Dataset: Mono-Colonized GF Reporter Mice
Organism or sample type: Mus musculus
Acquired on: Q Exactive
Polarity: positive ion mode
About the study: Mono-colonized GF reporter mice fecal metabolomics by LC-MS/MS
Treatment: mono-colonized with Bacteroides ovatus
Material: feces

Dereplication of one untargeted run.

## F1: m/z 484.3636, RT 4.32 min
413.3056/100.0 C27H41O3+ loss of H9NO3
431.3151/37.6 C27H43O4+ loss of 2 H2O + NH3
414.3083/32.9
91.8886/21.1
395.3311/17.2
432.3193/13.7
413.3426/11.2
147.1171/10.7 C11H15+
107.0858/10.1 C8H11+
123.1172/10.0 C9H15+
109.1014/9.6 C8H13+
377.3204/9.5
415.3117/8.5
213.1645/8.4 C16H21+
95.0859/8.2 C7H11+
145.1016/8.2 C11H13+
187.1490/8.0 C14H19+
105.0700/8.0 C8H9+
253.1958/7.8 C19H25+
161.1329/7.7 C12H17+
159.1170/7.5 C12H15+
241.1956/7.4 C18H25+
ID: C27H50NO6+; most likely C27H46O6 as [M+NH4]+. No structure assigned. Class: Steroids and steroid derivatives. (p = 0.90).
Chance of each structure for C27H46O6 [M+NH4]+: CC(CCC(O)C(C)C(=O)O)C1CCC2C3C(O)CC4CC(O)CCC4(C)C3CC(O)C12C (0.13) | CC(CCCC(C)(O)C(=O)O)C1CCC2C3C(O)CC4CC(O)CCC4(C)C3CC(O)C12C (0.11) | CC(CCC(O)C(C)C(=O)O)C1C(O)CC2C3C(O)CC4CC(O)CCC4(C)C3CCC21C (0.03) | none of these (0.73)

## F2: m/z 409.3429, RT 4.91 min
84.0810/100.0 C5H10N+
409.3427/16.7 C24H45N2O3+ precursor
130.0868/11.5 C6H12NO2+
90.9767/11.3
80.9482/8.1
346.3114/5.5 C23H40NO+ loss of CH5NO2
85.0844/5.1
147.1133/4.7 C6H15N2O2+
ID: C24H45N2O3+; most likely C24H44N2O3 as [M+H]+. No structure assigned. Class: Carboxylic acids and derivatives. (p = 0.97)

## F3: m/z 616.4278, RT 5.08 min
103.0391/100.0 C4H7O3+
89.0598/45.0 C4H9O2+
71.0859/33.2 C5H11+
57.0704/18.7 C4H9+
85.1013/17.7 C6H13+
133.0865/17.3 C6H13O3+
91.8900/15.4
87.0442/11.9 C4H7O2+
147.0656/10.7 C6H11O4+
259.2281/10.3 C15H31O3+
177.1121/9.4 C8H17O4+
117.0911/8.5 C6H13O2+
59.0497/8.1 C3H7O+
479.7551/7.3
235.8122/7.0
605.5180/6.5
352.3394/6.4
608.7740/6.4
90.9766/6.0
286.1785/5.8
229.1028/5.8
76.0620/5.8
ID: C29H62NO12+; most likely C29H58O12 as [M+NH4]+. No structure assigned. Class: Carboxylic acids and derivatives. (p = 0.96).
Chance of each structure for C29H58O12 [M+NH4]+: CCCCCCCCCOCCOCCOCCOCCOCCOCCOCCOCCOCCOCC(=O)O (0.49) | CCCCCCCCCOCCOCCOC(=O)COCCOCCOCCOCCOCCOCCOCCO (in silico) (0.04) | none of these (0.47)

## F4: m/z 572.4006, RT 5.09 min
103.0391/100.0 C4H7O3+
89.0598/58.8 C4H9O2+
71.0859/40.7 C5H11+
133.0865/22.9 C6H13O3+
85.1013/21.9 C6H13+
87.0442/18.4 C4H7O2+
57.0704/17.4 C4H9+
147.0655/11.1 C6H11O4+
59.0496/10.7 C3H7O+
103.0754/8.9 C5H11O2+
259.2267/8.4 C15H31O3+
411.9100/6.4
168.8666/6.3
242.2531/6.1
93.0062/6.0
69.0702/5.5 C5H9+
250.9928/5.4
168.0049/5.4
73.0650/5.4 C4H9O+
98.9614/5.3
136.1230/5.1
ID: C27H58NO11+; most likely C27H54O11 as [M+NH4]+. No structure assigned. (p = 0.98).
Chance of each structure for C27H54O11 [M+NH4]+: CCCCCCCCCOCCOCCOCCOCCOCCOCCOCCOCCOCC(=O)O (in silico) (0.21) | none of these (0.79)

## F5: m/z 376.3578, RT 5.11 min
376.3577/100.0 C25H46NO+ precursor
135.0808/78.5 C9H11O+
240.2687/26.5 C16H34N+ loss of C9H12O
117.0701/22.1 C9H9+
58.0656/14.5 C3H8N+
57.0340/10.7 C3H5O+
242.2846/7.8 C16H36N+ loss of C9H10O
136.0843/7.7
93.0700/5.4 C7H9+
241.2721/5.1
91.8885/4.5
90.9766/3.2
ID: C25H46NO+; most likely C25H46NO as [M]+. No structure assigned. Class: Benzene and substituted derivatives. (p = 0.95).
Chance of each structure for C25H46NO [M]+: CCCCCCCCCCCCCC[N+](C)(C)C(C)C(O)c1ccccc1 (in silico) (0.23) | none of these (0.77)

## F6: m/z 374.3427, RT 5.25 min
374.3418/100.0 C25H44NO+ precursor
58.0656/34.6 C3H8N+
133.0651/30.5 C9H9O+
240.2688/26.5 C16H34N+ loss of C9H10O
90.9767/14.5
105.0701/13.4 C8H9+
89.0599/6.6
158.9645/3.9
109.1011/3.3 C8H13+
54.9496/3.0
167.8780/3.0
ID: The ion is C25H44NO+. (p = 0.94)

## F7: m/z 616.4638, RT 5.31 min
89.0598/100.0 C4H9O2+
133.0863/42.8 C6H13O3+
85.1013/29.0 C6H13+
71.0858/20.2 C5H11+
57.0704/19.4 C4H9+
177.1129/17.2 C8H17O4+
73.0652/9.7 C4H9O+
87.0443/6.5 C4H7O2+
229.2164/5.3 C14H29O2+
193.0228/4.9
534.6000/4.8
329.8282/4.7
60.9824/4.6
117.0915/4.5 C6H13O2+
515.8005/4.4
338.0628/4.3
241.7922/4.2
177.9247/4.0
ID: C30H66NO11+; most likely C30H62O11 as [M+NH4]+. No structure assigned. Class: Organooxygen compounds. (p = 0.96).
Chance of each structure for C30H62O11 [M+NH4]+: CCCCCCCCCCOCCOCCOCCOCCOCCOCCOCCOCCOCCOCCO (0.46) | none of these (0.54)

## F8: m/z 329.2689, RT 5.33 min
81.0701/100.0 C6H9+
95.0856/86.0 C7H11+
109.1015/75.1 C8H13+
67.0546/64.1 C5H7+
279.2318/52.7 C18H31O2+ loss of CH6O2
261.2218/42.0 C18H29O+ loss of CH8O3
123.1171/37.8 C9H15+
121.1014/34.6 C9H13+
80.9480/31.4
97.1014/23.7 C7H13+
93.0700/23.2 C7H9+
147.1173/23.2 C11H15+ loss of C8H22O4
161.1325/22.4 C12H17+ loss of C7H20O4
83.0857/19.2 C6H11+
69.0703/18.9 C5H9+
137.1332/18.6 C10H17+ loss of C9H20O4
90.9767/18.5
85.0650/18.1 C5H9O+
107.0857/17.9 C8H11+
173.1180/17.1
135.1174/15.9 C10H15+ loss of C9H22O4
280.2354/15.4
ID: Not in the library, but it fragments like FA 18:1;O2 offset by +14.0157 = +CH2. Formula C19H36O4, [M+H]+. The formula is firmer than the structure.

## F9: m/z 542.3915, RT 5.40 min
103.0391/100.0 C4H7O3+
89.0598/48.3 C4H9O2+
85.1013/23.9 C6H13+
57.0704/23.0 C4H9+
71.0858/20.5 C5H11+
133.0864/17.4 C6H13O3+
104.1071/16.0
87.0444/11.7 C4H7O2+
59.0497/11.5 C3H7O+
147.0658/10.6 C6H11O4+
103.0757/9.2 C5H11O2+
73.0652/7.0 C4H9O+
229.2166/4.9 C14H29O2+
104.0425/4.7
83.0858/4.0 C6H11+
99.1170/4.0 C7H15+
ID: C26H56NO10+; most likely C26H52O10 as [M+NH4]+. No structure assigned. Class: Carboxylic acids and derivatives. (p = 0.98).
Chance of each structure for C26H52O10 [M+NH4]+: CCCCCCCCCCOCCOCCOCCOCCOCCOCCOCCOCC(=O)O (0.50) | CCCCCCOCCOCCOCCOCCOCCOCCOCCOCC(=O)OC(C)(C)C (0.18) | none of these (0.32)

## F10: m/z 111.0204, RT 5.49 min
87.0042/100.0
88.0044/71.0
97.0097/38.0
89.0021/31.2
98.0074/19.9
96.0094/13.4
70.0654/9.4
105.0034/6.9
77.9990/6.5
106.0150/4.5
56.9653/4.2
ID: No confident match or formula.

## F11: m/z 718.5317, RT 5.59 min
89.0598/100.0 C4H9O2+
133.0863/43.7 C6H13O3+
57.0704/25.5 C4H9+
71.0859/23.6 C5H11+
85.1013/18.1 C6H13+
177.1125/12.6 C8H17O4+
87.0442/11.0 C4H7O2+
73.0651/10.0 C4H9O+
117.0913/8.5 C6H13O2+
ID: C35H76NO13+; most likely C35H72O13 as [M+NH4]+. No structure assigned. Class: Organooxygen compounds. (p = 0.99).
Chance of each structure for C35H72O13 [M+NH4]+: CCCCCCCCCCCOCCOCCOCCOCCOCCOCCOCCOCCOCCOCCOCCOCCO (0.48) | none of these (0.52)

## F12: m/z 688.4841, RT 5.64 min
103.0391/100.0 C4H7O3+
89.0597/62.8 C4H9O2+
57.0704/34.7 C4H9+
85.1013/20.0 C6H13+
133.0863/18.8 C6H13O3+
87.0442/14.7 C4H7O2+
71.0858/13.9 C5H11+
147.0656/10.6 C6H11O4+
73.0652/10.4 C4H9O+
59.0496/9.3 C3H7O+
117.0914/8.4 C6H13O2+
191.0915/7.8 C8H15O5+
451.6851/7.3
568.3621/7.2
410.7743/7.0
267.0873/6.8 C13H15O6+
333.9994/6.5
316.2942/6.5
529.5652/6.5
103.0756/6.4 C5H11O2+
301.8897/6.4
99.1170/5.9 C7H15+
ID: C33H70NO13+; most likely C33H66O13 as [M+NH4]+. No structure assigned. Class: Carboxylic acids and derivatives. (p = 0.97).
Chance of each structure for C33H66O13 [M+NH4]+: CCCCCCCCCCCOCCOCCOCCOCCOCCOCCOCCOCCOCCOCCOCC(=O)O (in silico) (0.19) | none of these (0.81)
